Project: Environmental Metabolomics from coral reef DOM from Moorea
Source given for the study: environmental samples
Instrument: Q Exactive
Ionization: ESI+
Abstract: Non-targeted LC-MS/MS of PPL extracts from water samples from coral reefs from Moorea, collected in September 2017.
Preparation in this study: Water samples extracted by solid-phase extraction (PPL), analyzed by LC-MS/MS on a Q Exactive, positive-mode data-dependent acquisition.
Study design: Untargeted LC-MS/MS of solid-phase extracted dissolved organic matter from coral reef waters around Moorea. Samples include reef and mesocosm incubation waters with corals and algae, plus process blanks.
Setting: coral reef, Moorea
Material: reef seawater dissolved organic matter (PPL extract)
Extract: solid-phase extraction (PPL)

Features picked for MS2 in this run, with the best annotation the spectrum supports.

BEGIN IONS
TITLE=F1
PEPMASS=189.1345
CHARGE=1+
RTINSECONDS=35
84.081 7 C5H10N+
98.060 4
112.087 8 C5H10N3+ (C2H7NO2 lost)
130.087 100 C6H12NO2+ (CH5N3 lost)
157.109 4 C6H13N4O+ (CH4O lost)
172.109 32 C7H14N3O2+ (NH3 lost)
189.135 91 precursor
END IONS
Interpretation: Ion C7H17N4O2+, likely [M+H]+ of C7H16N4O2; structure open.
Possible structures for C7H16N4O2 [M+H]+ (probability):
  Arginine methyl ester, COC(=O)C(N)CCCN=C(N)N (0.29)
  something else (0.71)

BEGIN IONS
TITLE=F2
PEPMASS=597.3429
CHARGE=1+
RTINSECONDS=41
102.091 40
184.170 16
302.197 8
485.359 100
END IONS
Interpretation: No annotation.

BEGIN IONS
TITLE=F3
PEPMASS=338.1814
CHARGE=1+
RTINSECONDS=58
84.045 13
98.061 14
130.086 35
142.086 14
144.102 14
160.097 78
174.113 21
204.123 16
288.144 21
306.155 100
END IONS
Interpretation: Unknown.

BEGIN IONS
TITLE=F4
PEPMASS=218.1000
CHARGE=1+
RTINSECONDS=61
84.045 67 C4H6NO+
85.029 38 C4H5O2+
98.060 35 C5H8NO+
126.055 100 C6H8NO2+ (CH9NaO3 lost)
138.055 58
140.071 41 C7H10NO2+ (H7NaO3 lost)
158.082 25 C7H12NO3+ (H5NaO2 lost)
168.066 18
182.082 24
200.092 18
END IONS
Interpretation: Composition C7H17NNaO5+; not identified further. This ion alone may not settle the call.

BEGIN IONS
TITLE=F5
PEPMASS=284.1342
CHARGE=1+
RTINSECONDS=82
95.013 5 C5H3O2+
97.029 5 C5H5O2+
103.039 9 C4H7O3+
115.039 5 C5H7O3+
127.039 100 C6H7O3+
139.039 4 C7H7O3+
167.034 6 C8H7O4+
185.045 8 C8H9O5+ (C2H13NO3 lost)
199.060 12 C9H11O5+ (CH11NO3 lost)
235.082 16 C9H15O7+ (CH7NO lost)
END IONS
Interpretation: Ion C10H22NO8+, likely [M+NH4]+ of C10H18O8; structure open. Class: Organooxygen compounds.
Possible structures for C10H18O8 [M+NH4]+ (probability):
  COC(=O)C1(OC)CC(O)C(O)C(C(O)CO)O1 (in silico) (0.16)
  COC1(C(=O)O)CC(O)CC(C(O)C(O)CO)O1 (0.04)
  something else (0.80)

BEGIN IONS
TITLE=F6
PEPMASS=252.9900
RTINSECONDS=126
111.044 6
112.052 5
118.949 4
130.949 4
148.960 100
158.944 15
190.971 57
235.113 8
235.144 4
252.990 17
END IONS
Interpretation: No confident match or formula.

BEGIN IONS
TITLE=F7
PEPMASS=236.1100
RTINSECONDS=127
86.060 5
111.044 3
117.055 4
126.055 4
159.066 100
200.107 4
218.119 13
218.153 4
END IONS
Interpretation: Not annotated.

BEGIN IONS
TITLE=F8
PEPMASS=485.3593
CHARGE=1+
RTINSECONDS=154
84.081 8 C5H10N+
102.092 74 C5H12NO+
123.117 6 C9H15+
128.107 6 C7H14NO+
133.076 5 C8H9N2+
184.170 44 C11H22NO+
202.108 9 C9H16NO4+
302.196 11 C15H28NO5+
385.271 9 C20H37N2O5+
485.359 100 precursor
END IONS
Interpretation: Ion C26H49N2O6+, likely [M+H]+ of C26H48N2O6; structure open. Class: Piperidines.
Possible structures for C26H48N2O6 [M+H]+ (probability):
  CC1(C)CC(OC(=O)CCC(=O)OC2CC(C)(C)N(CCO)C(C)(C)C2)CC(C)(C)N1CCO (0.49)
  CCON1C(C)(C)CC(OC(=O)CCC(=O)OC2CC(C)(C)N(OCC)C(C)(C)C2)CC1(C)C (0.05)
  something else (0.46)

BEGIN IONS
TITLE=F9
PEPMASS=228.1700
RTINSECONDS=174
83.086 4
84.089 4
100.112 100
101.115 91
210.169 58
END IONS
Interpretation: No annotation.

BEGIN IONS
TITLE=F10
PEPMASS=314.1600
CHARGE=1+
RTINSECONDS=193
82.065 40 C5H8N+
85.065 48 C5H9O+
123.044 57 C7H7O2+
127.076 86 C7H11O2+
128.071 100 C6H10NO2+
155.071 33 C8H11O3+
173.081 70 C8H13O4+
187.097 55 C9H15O4+
216.124 29 C10H18NO4+ (C5H6O2 lost)
314.160 66 precursor
END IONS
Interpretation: Ion C15H24NO6+, likely [M+H]+ of C15H23NO6; structure open.

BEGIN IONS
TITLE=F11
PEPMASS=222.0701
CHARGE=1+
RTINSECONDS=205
151.033 14 C7H7N2S+ (C3H5NO lost)
176.028 3
177.048 21 C9H9N2S+ (CH3NO lost)
194.075 13 C9H12N3S+ (CO lost)
204.059 100 C10H10N3S+ (H2O lost)
222.070 19 precursor
END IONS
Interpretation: Ion C10H12N3OS+, likely [M+H]+ of C10H11N3OS; structure open.

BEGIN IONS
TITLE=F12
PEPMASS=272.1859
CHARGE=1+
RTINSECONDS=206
75.044 10 C3H7O2+
81.070 11 C6H9+
84.081 7 C5H10N+
115.039 8 C5H7O3+
123.117 28 C9H15+
137.060 3 C8H9O2+
140.144 11 C9H18N+
212.092 3
212.127 4 C11H18NO3+ (C3H8O lost)
272.186 100 precursor
END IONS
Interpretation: Ion C14H26NO4+, likely [M+H]+ of C14H25NO4; structure open.
Possible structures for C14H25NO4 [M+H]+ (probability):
  CC1(C)CC(OC(=O)CCCC(=O)O)CC(C)(C)N1 (0.30)
  COC(=O)CCC(=O)OC1CC(C)(C)NC(C)(C)C1 (0.17)
  CC(CC(=O)OC1CC(C)(C)NC(C)(C)C1)C(=O)O (0.04)
  something else (0.49)
